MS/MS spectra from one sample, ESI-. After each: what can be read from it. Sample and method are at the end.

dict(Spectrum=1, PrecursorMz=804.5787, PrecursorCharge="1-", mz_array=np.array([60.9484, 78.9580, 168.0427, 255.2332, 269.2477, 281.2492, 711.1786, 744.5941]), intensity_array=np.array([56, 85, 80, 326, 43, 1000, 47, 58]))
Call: Composition C43H83NO10P-; not identified further. Likely class: Glycerophospholipids. Confidence 0.98. It comes off at 11.4 min.

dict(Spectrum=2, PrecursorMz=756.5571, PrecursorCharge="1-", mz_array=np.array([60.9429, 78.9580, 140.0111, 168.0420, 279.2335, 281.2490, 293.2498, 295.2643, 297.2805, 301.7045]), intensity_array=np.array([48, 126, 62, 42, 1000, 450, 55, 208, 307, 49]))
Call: PE 37:2, C42H80NO8P, [M-H]-; phosphatidylethanolamine by its class-specific fragments. Sum composition; the individual chains are not resolved. It comes off at 11.4 min.

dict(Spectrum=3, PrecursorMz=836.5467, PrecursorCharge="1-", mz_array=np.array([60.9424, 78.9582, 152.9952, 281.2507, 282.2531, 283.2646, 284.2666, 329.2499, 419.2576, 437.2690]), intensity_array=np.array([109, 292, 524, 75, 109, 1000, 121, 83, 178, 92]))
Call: phosphatidylserine; PS 18:0_22:5; C46H80NO10P; [M-H]-. It comes off at 11.5 min.

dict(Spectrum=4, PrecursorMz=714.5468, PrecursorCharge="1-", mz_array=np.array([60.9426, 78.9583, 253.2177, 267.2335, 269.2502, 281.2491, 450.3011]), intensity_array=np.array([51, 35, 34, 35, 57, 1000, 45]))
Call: Likely formula C40H78NO7P ([M-H]-, ion C40H77NO7P-). Likely class: Glycerophospholipids. Confidence 0.97. It comes off at 11.6 min.

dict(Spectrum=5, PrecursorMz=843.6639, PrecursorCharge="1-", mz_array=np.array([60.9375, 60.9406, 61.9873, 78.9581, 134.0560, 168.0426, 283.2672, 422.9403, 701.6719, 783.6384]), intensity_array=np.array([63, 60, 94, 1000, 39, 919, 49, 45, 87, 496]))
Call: Lipid: SM 41:2;O2 (C46H91N2O6P, [M+HCOO]-). It comes off at 11.6 min.

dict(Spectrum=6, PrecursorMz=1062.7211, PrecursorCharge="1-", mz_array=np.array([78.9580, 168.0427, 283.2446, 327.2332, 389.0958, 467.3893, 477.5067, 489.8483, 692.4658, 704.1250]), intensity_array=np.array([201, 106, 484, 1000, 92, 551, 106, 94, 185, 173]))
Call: Lipid PC 54:12 (C62H100NO8P, [M+HCOO]-); chains and positions are not fixed. Confidence 0.90. It comes off at 11.7 min.

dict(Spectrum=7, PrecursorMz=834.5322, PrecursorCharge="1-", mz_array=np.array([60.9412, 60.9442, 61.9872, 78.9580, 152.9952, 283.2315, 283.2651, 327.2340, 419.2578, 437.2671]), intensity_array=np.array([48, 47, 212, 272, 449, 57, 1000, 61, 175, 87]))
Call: Composition C46H77NO10P-; not identified further. Likely class: Glycerophospholipids. Confidence 0.98. It comes off at 11.9 min.

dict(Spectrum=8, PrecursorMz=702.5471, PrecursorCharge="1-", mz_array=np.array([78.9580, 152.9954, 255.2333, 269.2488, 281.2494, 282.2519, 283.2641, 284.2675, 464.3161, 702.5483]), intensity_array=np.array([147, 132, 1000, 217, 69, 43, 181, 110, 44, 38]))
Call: Likely formula C39H78NO7P ([M-H]-, ion C39H77NO7P-). Likely class: Glycerophospholipids. Confidence 0.93. It comes off at 11.9 min.

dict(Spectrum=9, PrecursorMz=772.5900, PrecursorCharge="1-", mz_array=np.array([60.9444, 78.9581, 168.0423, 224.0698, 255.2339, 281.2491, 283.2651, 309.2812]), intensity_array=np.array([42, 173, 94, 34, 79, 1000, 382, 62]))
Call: Likely formula C43H84NO8P ([M-H]-, ion C43H83NO8P-). Likely class: Glycerophospholipids. Confidence 0.98. It comes off at 11.9 min.
Chance of each structure for C43H84NO8P [M-H]-: PE-NMe2(18:1(11Z)/18:0), CCCCCCC=CCCCCCCCCCC(=O)OCC(COP(=O)(O)OCCN(C)C)OC(=O)CCCCCCCCCCCCCCCCC: 7% | CCCCCCCCC=CCCCCCCCC(=O)OC(COC(=O)CCCCCCCCCCCCCCCCC)COP(=O)([O-])OC[N+](C)(C)C: 4% | other: 89%

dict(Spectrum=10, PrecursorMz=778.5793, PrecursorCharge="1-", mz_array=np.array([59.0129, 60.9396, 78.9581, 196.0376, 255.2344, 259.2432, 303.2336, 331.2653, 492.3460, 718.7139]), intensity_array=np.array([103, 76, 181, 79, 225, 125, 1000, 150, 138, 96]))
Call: Likely formula C45H82NO7P ([M-H]-, ion C45H81NO7P-). Likely class: Glycerophospholipids. Confidence 0.95. It comes off at 11.9 min.

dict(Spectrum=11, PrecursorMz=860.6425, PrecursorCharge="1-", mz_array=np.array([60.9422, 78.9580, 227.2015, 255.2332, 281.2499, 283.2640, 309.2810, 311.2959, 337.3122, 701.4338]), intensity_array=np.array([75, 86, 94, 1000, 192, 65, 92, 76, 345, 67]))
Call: Lipid: PC 16:0_22:1 (C46H90NO8P, [M+HCOO]-). It comes off at 11.9 min.

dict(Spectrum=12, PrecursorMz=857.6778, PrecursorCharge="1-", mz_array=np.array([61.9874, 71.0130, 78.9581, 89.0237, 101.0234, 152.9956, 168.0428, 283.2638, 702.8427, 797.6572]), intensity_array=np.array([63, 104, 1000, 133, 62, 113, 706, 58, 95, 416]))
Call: sphingomyelin; SM 42:2;O2; C47H93N2O6P; [M+HCOO]-. It comes off at 12.0 min.

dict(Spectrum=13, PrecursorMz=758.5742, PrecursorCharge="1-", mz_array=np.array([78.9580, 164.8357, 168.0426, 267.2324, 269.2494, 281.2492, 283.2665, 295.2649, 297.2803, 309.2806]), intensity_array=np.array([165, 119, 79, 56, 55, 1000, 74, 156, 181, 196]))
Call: Lipid: PE 37:1 (C42H82NO8P, [M-H]-). It comes off at 12.0 min.

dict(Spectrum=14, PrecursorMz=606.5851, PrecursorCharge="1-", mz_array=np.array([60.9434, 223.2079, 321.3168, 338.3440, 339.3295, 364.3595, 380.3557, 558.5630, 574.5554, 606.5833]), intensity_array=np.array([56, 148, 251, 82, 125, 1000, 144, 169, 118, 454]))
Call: Composition C39H76NO3-; not identified further. Likely class: Sphingolipids. Confidence 1.00. It comes off at 12.1 min.

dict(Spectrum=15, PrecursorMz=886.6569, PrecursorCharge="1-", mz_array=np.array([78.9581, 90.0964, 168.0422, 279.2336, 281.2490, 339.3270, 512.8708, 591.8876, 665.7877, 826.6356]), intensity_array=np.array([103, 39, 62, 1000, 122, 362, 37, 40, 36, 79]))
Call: PC 18:2_22:0, C48H92NO8P, [M+HCOO]-; phosphatidylcholine by its class-specific fragments. It comes off at 12.2 min.

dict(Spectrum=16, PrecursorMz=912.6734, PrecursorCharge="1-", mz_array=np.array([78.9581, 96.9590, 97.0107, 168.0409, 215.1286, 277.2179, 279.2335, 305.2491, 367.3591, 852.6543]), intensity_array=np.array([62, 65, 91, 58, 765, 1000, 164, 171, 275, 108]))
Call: phosphatidylcholine; PC 18:3_24:0; C50H94NO8P; [M+HCOO]-. Double-bond positions are not determined. It comes off at 12.3 min.

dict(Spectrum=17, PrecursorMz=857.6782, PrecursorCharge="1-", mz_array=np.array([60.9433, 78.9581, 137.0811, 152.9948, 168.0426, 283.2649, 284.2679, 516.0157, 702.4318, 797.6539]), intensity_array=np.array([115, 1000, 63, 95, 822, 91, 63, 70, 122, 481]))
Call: Fragments are those of a sphingomyelin. Mass fits SM 42:2;O2, C47H93N2O6P, as [M+HCOO]-. Only the total of carbons and double bonds is known. It comes off at 12.3 min.

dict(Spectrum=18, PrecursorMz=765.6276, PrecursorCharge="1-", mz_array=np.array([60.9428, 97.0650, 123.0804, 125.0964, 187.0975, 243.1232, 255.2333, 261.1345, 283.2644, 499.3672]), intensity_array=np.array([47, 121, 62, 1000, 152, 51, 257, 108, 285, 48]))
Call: Unknown. It comes off at 12.3 min.

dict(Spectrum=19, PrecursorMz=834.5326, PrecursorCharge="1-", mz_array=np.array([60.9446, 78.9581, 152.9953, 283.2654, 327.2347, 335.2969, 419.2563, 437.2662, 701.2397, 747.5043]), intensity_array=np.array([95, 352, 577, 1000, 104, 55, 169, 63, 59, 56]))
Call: Level 3: PS 18:0_22:6 | C46H78NO10P | [M-H]-. It comes off at 12.6 min.

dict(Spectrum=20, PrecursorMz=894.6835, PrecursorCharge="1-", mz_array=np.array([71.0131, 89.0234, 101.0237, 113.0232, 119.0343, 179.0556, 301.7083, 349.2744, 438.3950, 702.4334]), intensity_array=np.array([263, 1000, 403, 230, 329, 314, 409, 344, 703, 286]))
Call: No annotation. It comes off at 12.6 min.

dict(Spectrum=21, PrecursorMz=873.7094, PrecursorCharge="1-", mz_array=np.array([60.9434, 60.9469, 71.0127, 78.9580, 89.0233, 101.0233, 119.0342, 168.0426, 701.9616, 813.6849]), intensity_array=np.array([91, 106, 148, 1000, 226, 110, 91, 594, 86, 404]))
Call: Level 3: SM 43:1;O2 | C48H97N2O6P | [M+HCOO]-. Only the total of carbons and double bonds is known. It comes off at 13.0 min.

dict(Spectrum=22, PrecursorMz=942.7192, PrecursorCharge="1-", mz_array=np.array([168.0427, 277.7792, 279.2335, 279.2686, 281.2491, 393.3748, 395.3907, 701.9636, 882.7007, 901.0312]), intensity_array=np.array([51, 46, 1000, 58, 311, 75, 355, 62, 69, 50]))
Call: phosphatidylcholine; PC 18:2_26:0; C52H100NO8P; [M+HCOO]-. Double-bond positions are not determined. It comes off at 13.2 min.

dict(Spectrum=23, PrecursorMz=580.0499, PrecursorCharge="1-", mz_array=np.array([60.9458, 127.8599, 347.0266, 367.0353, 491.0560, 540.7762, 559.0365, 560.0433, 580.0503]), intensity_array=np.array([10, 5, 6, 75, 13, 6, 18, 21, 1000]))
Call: Unassigned. It comes off at 14.2 min.

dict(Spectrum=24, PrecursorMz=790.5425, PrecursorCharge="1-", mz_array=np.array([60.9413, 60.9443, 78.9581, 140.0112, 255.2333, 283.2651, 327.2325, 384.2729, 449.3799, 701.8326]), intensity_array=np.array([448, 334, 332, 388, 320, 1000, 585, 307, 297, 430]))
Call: Lipid: PE 18:0_22:6 (C45H78NO8P, [M-H]-). It comes off at 14.8 min.

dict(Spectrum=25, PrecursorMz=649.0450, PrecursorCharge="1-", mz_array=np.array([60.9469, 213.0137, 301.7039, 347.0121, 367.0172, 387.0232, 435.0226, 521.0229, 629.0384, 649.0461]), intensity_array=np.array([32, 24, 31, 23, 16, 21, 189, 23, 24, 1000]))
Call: Unassigned. It comes off at 15.3 min.

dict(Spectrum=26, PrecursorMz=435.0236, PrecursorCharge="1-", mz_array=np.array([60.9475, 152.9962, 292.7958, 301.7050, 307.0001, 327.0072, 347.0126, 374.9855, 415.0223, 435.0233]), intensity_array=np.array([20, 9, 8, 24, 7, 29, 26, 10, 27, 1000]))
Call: No annotation. It comes off at 15.8 min.

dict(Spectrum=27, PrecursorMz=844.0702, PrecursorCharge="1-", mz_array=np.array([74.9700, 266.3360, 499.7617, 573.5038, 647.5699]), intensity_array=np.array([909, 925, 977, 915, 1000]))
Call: No annotation. It comes off at 16.3 min.

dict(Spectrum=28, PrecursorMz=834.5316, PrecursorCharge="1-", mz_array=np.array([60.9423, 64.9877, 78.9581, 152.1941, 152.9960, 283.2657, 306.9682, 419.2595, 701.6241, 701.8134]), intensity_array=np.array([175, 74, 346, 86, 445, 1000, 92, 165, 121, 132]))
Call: Likely formula C46H78NO10P ([M-H]-, ion C46H77NO10P-). Likely class: Glycerophospholipids. Confidence 0.94. It comes off at 17.5 min.

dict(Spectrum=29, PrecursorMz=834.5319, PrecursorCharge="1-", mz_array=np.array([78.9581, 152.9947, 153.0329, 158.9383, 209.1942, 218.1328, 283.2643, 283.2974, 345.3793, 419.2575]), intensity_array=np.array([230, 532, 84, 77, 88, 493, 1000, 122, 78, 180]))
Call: Likely formula C46H78NO10P ([M-H]-, ion C46H77NO10P-). Likely class: Glycerophospholipids. Confidence 0.93. It comes off at 17.9 min.

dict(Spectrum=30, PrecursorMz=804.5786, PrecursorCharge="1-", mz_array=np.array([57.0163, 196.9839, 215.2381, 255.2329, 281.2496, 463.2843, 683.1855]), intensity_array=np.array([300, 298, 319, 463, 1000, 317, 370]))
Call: Lipid PC 34:1 (C42H82NO8P, [M+HCOO]-); chains and positions are not fixed. Confidence 0.92. It comes off at 18.0 min.

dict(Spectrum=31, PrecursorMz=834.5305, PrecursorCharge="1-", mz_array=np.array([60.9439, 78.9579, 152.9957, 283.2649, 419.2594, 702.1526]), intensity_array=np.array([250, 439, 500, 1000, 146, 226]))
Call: Likely formula C46H78NO10P ([M-H]-, ion C46H77NO10P-). Likely class: Glycerophospholipids. Confidence 0.95. It comes off at 18.1 min.

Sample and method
Source: Danio rerio
Acquired on: Thermo Q Exactive HF-X Orbitrap
Study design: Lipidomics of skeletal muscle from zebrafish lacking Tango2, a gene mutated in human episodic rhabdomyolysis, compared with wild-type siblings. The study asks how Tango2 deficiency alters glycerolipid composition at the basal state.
Genotype: tango2 mutant
Material: muscle
Method: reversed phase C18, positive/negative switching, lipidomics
Time: 4 weeks
Sample: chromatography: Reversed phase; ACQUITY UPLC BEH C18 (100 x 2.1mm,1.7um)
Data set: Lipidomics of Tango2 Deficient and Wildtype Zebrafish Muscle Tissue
